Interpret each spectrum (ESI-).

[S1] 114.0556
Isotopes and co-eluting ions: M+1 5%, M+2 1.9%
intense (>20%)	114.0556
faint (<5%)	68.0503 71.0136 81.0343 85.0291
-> Composition C5H8NO2-; not identified further. Possibly formed in the source. Eluted at 0.8 min. Collision energy 30.
Peak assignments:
  68.0503 C4H6N- (CH2O2 lost)
  71.0136 C3H3O2- (C2H5N lost)
  85.0291 C4H5O2- (CH3N lost)
  114.0556 C5H8NO2- (precursor)

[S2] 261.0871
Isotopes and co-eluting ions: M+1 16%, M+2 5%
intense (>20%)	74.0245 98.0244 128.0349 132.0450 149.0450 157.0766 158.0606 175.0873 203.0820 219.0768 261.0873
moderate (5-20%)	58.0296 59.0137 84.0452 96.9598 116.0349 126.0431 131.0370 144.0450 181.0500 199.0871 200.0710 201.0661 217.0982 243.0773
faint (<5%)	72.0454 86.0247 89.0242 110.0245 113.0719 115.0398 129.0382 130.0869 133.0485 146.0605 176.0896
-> Composition C13H13N2O4-; not identified further. Eluted at 0.8 min. Collision energy 30.
Peak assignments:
  58.0296 C2H4NO-
  59.0137 C2H3O2-
  72.0454 C3H6NO- (C10H7NO3 lost)
  74.0245 C2H4NO2- (C11H9NO2 lost)
  84.0452 C4H6NO- (C9H7NO3 lost)
  86.0247 C3H4NO2- (C10H9NO2 lost)
  89.0242 C3H5O3- (C10H8N2O lost)
  98.0244 C4H4NO2- (C9H9NO2 lost)
  110.0245 C5H4NO2- (C8H9NO2 lost)
  113.0719 C5H9N2O- (C8H4O3 lost)
  115.0398 C5H7O3- (C8H6N2O lost)
  116.0349 C4H6NO3- (C9H7NO lost)
  128.0349 C5H6NO3- (C8H7NO lost)
  131.0370 C8H5NO-•
  132.0450 C8H6NO- (C5H7NO3 lost)
  144.0450 C9H6NO- (C4H7NO3 lost)
  146.0605 C9H8NO- (C4H5NO3 lost)
  157.0766 C10H9N2- (C3H4O4 lost)
  158.0606 C10H8NO- (C3H5NO3 lost)
  175.0873 C10H11N2O- (C3H2O3 lost)
  181.0500 C9H9O4- (C4H4N2 lost)
  199.0871 C12H11N2O- (CH2O3 lost)
  200.0710 C12H10NO2- (CH3NO2 lost)
  201.0661 C11H9N2O2- (C2H4O2 lost)
  203.0820 C11H11N2O2- (C2H2O2 lost)
  217.0982 C12H13N2O2- (CO2 lost)
  219.0768 C11H11N2O3- (C2H2O lost)
  243.0773 C13H11N2O3- (H2O lost)
  261.0873 C13H13N2O4- (precursor)

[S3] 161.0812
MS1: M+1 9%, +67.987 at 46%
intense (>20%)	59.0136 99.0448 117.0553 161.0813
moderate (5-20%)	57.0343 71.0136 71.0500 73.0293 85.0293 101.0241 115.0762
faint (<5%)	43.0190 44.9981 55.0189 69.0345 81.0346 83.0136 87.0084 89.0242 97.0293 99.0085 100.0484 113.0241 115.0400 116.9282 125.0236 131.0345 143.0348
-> Composition C7H13O4-; not identified further. Eluted at 0.8 min. Collision energy 30.
Peak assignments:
  44.9981 CHO2- (C6H12O2 lost)
  57.0343 C3H5O- (C4H8O3 lost)
  59.0136 C2H3O2- (C5H10O2 lost)
  71.0136 C3H3O2- (C4H10O2 lost)
  71.0500 C4H7O- (C3H6O3 lost)
  73.0293 C3H5O2- (C4H8O2 lost)
  81.0346 C5H5O- (C2H8O3 lost)
  83.0136 C4H3O2- (C3H10O2 lost)
  85.0293 C4H5O2- (C3H8O2 lost)
  87.0084 C3H3O3- (C4H10O lost)
  89.0242 C3H5O3- (C4H8O lost)
  99.0085 C4H3O3- (C3H10O lost)
  99.0448 C5H7O2- (C2H6O2 lost)
  101.0241 C4H5O3- (C3H8O lost)
  115.0762 C6H11O2- (CH2O2 lost)
  117.0553 C5H9O3- (C2H4O lost)
  131.0345 C5H7O4- (C2H6 lost)
  161.0813 C7H13O4- (precursor)

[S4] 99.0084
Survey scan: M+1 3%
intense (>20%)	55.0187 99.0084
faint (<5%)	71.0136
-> Composition C4H3O3-; not identified further. Possibly formed in the source. Eluted at 0.8 min. Collision energy 30.
Peak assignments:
  55.0187 C3H3O- (CO2 lost)
  71.0136 C3H3O2- (CO lost)
  99.0084 C4H3O3- (precursor)

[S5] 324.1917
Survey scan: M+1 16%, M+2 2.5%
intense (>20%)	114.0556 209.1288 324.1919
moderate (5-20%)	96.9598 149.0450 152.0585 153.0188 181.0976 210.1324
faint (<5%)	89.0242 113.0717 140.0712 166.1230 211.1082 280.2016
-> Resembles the [M-H]- spectrum of Val-pro-pro (CC(C)C(N)C(=O)N1CCCC1C(=O)N1CCCC1C(=O)O, m/z 310.1772); the precursor differs by +CH2. Likely C16H27N3O4, observed as [M-H]-. The scaffold is a hypothesis. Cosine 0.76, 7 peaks. Eluted at 0.8 min. Collision energy 30.
Peak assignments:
  114.0556 C5H8NO2-
  140.0712 C7H10NO2- (C9H16N2O2 lost)
  166.1230 C10H16NO- (C6H10N2O3 lost)
  181.0976 C9H13N2O2- (C7H13NO2 lost)
  209.1288 C11H17N2O2- (C5H9NO2 lost)
  280.2016 C15H26N3O2- (CO2 lost)
  324.1919 C16H26N3O4- (precursor)

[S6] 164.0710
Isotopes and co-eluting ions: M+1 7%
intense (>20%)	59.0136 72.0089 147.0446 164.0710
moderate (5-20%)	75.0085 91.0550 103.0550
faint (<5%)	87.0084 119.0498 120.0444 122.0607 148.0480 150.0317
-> C9H11NO2, seen as [M-H]-. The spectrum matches Phenylalanine, NC(Cc1ccccc1)C(=O)O (MSI level 2). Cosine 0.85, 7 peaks. Eluted at 0.8 min. Collision energy 30.
Peak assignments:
  72.0089 C2H2NO2- (C7H8 lost)
  91.0550 C7H7- from *Cc1ccccc1
  147.0446 C9H7O2- (NH3 lost)
  164.0710 C9H10NO2- (precursor)

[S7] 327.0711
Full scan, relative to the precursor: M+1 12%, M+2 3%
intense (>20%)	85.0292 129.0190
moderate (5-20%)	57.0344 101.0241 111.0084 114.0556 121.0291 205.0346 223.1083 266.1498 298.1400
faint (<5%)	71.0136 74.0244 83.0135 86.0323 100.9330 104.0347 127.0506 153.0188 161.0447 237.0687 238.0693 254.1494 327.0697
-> Likely formula C14H16O9 ([M-H]-, ion C14H15O9-). Eluted at 0.9 min. Collision energy 30.
Peak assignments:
  57.0344 C3H5O-
  85.0292 C4H5O2-
  101.0241 C4H5O3-
  111.0084 C5H3O3-
  121.0291 C7H5O2-
  129.0190 C5H5O4- (C9H10O5 lost)
  205.0346 C7H9O7- (C7H6O2 lost)
  327.0697 C14H15O9- (precursor)

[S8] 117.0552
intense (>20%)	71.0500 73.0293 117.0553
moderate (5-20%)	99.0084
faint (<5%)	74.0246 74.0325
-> Composition C5H9O3-; not identified further. Eluted at 0.9 min. Collision energy 30.
Peak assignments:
  71.0500 C4H7O- (CH2O2 lost)
  73.0293 C3H5O2- (C2H4O lost)
  117.0553 C5H9O3- (precursor)

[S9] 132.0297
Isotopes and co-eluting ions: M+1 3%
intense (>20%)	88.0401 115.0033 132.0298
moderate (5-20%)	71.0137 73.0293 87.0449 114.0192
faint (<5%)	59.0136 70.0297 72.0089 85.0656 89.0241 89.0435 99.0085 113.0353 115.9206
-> Composition C4H6NO4-; not identified further. Class: Carboxylic acids and derivatives. Eluted at 0.9 min. Collision energy 30.
Peak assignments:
  71.0137 C3H3O2- (CH3NO2 lost)
  73.0293 C3H5O2- (CHNO2 lost)
  88.0401 C3H6NO2- (CO2 lost)
  114.0192 C4H4NO3- (H2O lost)
  115.0033 C4H3O4- (NH3 lost)
  132.0298 C4H6NO4- (precursor)

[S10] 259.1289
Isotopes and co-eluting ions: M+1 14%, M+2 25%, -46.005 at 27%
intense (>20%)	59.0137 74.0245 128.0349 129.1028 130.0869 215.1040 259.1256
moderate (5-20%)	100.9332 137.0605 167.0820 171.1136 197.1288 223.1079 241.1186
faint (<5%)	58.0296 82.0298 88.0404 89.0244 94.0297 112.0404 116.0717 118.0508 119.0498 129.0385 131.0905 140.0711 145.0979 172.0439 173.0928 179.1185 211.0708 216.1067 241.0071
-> Composition C11H19N2O5-; not identified further. Class: Carboxylic acids and derivatives. Eluted at 0.9 min. Collision energy 30.
Peak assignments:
  58.0296 C2H4NO-
  59.0137 C2H3O2-
  74.0245 C2H4NO2- (C9H15NO3 lost)
  128.0349 C5H6NO3- (C6H13NO2 lost)
  129.1028 C6H13N2O- (C5H6O4 lost)
  130.0869 C6H12NO2- (C5H7NO3 lost)
  137.0605 C8H9O2- (C3H10N2O3 lost)
  140.0711 C7H10NO2- (C4H9NO3 lost)
  167.0820 C8H11N2O2- (C3H8O3 lost)
  171.1136 C8H15N2O2- (C3H4O3 lost)
  197.1288 C10H17N2O2- (CH2O3 lost)
  223.1079 C11H15N2O3- (2 H2O lost)
  241.1186 C11H17N2O4- (H2O lost)

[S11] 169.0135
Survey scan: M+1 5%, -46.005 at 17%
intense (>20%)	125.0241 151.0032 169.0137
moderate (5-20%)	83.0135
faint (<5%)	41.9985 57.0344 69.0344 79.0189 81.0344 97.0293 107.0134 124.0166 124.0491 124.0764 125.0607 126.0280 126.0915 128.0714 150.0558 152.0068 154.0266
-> Composition C7H5O5-; not identified further. Eluted at 0.9 min. Collision energy 30.
Peak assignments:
  81.0344 C5H5O- (C2O4 lost)
  83.0135 C4H3O2- (C3H2O3 lost)
  97.0293 C5H5O2- (C2O3 lost)
  125.0241 C6H5O3- (CO2 lost)
  169.0137 C7H5O5- (precursor)

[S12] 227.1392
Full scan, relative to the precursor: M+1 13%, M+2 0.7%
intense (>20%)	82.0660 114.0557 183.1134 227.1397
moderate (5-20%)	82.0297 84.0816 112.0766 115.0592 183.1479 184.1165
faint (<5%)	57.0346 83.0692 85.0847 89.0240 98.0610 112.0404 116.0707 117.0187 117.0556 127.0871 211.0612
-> Likely formula C11H20N2O3 ([M-H]-, ion C11H19N2O3-). Class: Carboxylic acids and derivatives. Eluted at 0.9 min. Collision energy 30.
Peak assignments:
  82.0297 C4H4NO- (C7H15NO2 lost)
  82.0660 C5H8N- (C6H11NO3 lost)
  84.0816 C5H10N- (C6H9NO3 lost)
  112.0766 C6H10NO- (C5H9NO2 lost)
  114.0557 C5H8NO2- (C6H11NO lost)
  116.0707 C5H10NO2- (C6H9NO lost)
  127.0871 C6H11N2O- (C5H8O2 lost)
  183.1134 C9H15N2O2- (C2H4O lost)
  227.1397 C11H19N2O3- (precursor)
Chance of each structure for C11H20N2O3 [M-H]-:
  Leucylproline, CC(C)CC(N)C(=O)N1CCCC1C(=O)O (0.24)
  H-Ile-Pro-OH, CCC(C)C(N)C(=O)N1CCCC1C(=O)O (0.07)
  not listed (0.69)

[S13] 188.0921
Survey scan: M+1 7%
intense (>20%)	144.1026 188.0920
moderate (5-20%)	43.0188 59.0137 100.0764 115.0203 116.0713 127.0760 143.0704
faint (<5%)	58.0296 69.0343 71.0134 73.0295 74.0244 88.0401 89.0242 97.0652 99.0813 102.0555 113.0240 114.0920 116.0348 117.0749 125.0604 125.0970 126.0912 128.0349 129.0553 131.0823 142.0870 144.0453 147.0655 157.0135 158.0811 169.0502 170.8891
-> Composition C8H14NO4-; not identified further. Eluted at 0.9 min. Collision energy 30.
Peak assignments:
  43.0188 C2H3O- (C6H11NO3 lost)
  58.0296 C2H4NO- (C6H10O3 lost)
  59.0137 C2H3O2- (C6H11NO2 lost)
  69.0343 C4H5O- (C4H9NO3 lost)
  71.0134 C3H3O2- (C5H11NO2 lost)
  73.0295 C3H5O2- (C5H9NO2 lost)
  74.0244 C2H4NO2- (C6H10O2 lost)
  88.0401 C3H6NO2- (C5H8O2 lost)
  89.0242 C3H5O3- (C5H9NO lost)
  97.0652 C6H9O- (C2H5NO3 lost)
  99.0813 C6H11O- (C2H3NO3 lost)
  100.0764 C5H10NO- (C3H4O3 lost)
  102.0555 C4H8NO2- (C4H6O2 lost)
  113.0240 C5H5O3- (C3H9NO lost)
  114.0920 C6H12NO- (C2H2O3 lost)
  116.0348 C4H6NO3- (C4H8O lost)
  116.0713 C5H10NO2- (C3H4O2 lost)
  125.0604 C7H9O2- (CH5NO2 lost)
  126.0912 C7H12NO- (CH2O3 lost)
  127.0760 C7H11O2- (CH3NO2 lost)
  128.0349 C5H6NO3- (C3H8O lost)
  129.0553 C6H9O3- (C2H5NO lost)
  142.0870 C7H12NO2- (CH2O2 lost)
  143.0704 C7H11O3- (CH3NO lost)
  144.1026 C7H14NO2- (CO2 lost)
  147.0655 C6H11O4- (C2H3N lost)
  158.0811 C7H12NO3- (CH2O lost)
  188.0920 C8H14NO4- (precursor)

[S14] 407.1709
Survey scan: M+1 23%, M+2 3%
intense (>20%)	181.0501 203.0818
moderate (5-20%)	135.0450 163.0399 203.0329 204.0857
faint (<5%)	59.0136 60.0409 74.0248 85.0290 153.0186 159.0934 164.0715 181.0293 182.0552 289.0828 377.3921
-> Composition C22H23N4O4-; not identified further. Class: Indoles and derivatives. Another ion of the same compound would help confirm this. Eluted at 0.9 min. Collision energy 30.
Peak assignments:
  135.0450 C8H7O2-
  163.0399 C9H7O3-
  181.0501 C9H9O4-
  203.0329 C9H5N3O3-•
  203.0818 C11H11N2O2-

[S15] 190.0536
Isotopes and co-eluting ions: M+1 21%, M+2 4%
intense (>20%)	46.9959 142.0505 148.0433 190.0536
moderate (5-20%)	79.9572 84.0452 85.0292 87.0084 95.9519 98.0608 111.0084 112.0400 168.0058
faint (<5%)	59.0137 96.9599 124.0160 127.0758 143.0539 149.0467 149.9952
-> Level 2: N-acetyl-dl-methionine | C7H13NO3S | [M-H]- | CSCCC(NC(C)=O)C(=O)O. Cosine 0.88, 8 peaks. Eluted at 0.9 min. Collision energy 30.
Peak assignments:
  46.9959 CH3S- (C6H9NO3 lost)
  84.0452 C4H6NO- (C3H6O2S lost)
  98.0608 C5H8NO- (C2H4O2S lost)
  112.0400 C5H6NO2- (C2H6OS lost)
  142.0505 C6H8NO3- (CH4S lost)
  148.0433 C5H10NO2S- (C2H2O lost)
  190.0536 C7H12NO3S- (precursor)

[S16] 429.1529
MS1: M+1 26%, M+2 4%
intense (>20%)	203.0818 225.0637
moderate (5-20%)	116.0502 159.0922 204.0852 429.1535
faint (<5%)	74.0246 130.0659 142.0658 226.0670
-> [2M+Na-2H]-, C11H12N2O2, NC(Cc1c[nH]c2ccccc12)C(=O)O, Tryptophan [level 2]. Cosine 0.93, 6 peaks. Eluted at 0.9 min. Collision energy 30.
Peak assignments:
  116.0502 C8H6N- from *c1c[nH]c2ccccc12
  130.0659 C9H8N- from *Cc1c[nH]c2ccccc12
  142.0658 C10H8N-
  159.0922 C10H11N2- from *C(N)Cc1c[nH]c2ccccc12
  203.0818 C11H11N2O2-
  225.0637 C11H10N2NaO2-
  429.1535 C22H22N4NaO4- (precursor)

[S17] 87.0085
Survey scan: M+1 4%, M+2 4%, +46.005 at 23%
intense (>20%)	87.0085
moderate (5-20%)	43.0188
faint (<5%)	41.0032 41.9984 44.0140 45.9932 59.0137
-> Composition C3H3O3-; not identified further. Eluted at 0.9 min. Collision energy 30.
Peak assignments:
  41.0032 C2HO- (CH2O2 lost)
  43.0188 C2H3O- (CO2 lost)
  59.0137 C2H3O2- (CO lost)
  87.0085 C3H3O3- (precursor)

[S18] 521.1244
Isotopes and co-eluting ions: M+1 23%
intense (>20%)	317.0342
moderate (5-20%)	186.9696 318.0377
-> Unassigned. Eluted at 0.9 min. Collision energy 30.

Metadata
Source: Medicago sativa (alfalfa silage)
Acquired on: Thermo Orbitrap Exploris 120
Treatment: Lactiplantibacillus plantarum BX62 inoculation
Material: alfalfa silage
Method: negative mode
Run details: chromatography: Reversed phase; Phenomenex Kinetex HILIC (50 x 2.1 mm, 2.6 μm); sample source: BX62 Silage; factor: BX62 inoculation
Study: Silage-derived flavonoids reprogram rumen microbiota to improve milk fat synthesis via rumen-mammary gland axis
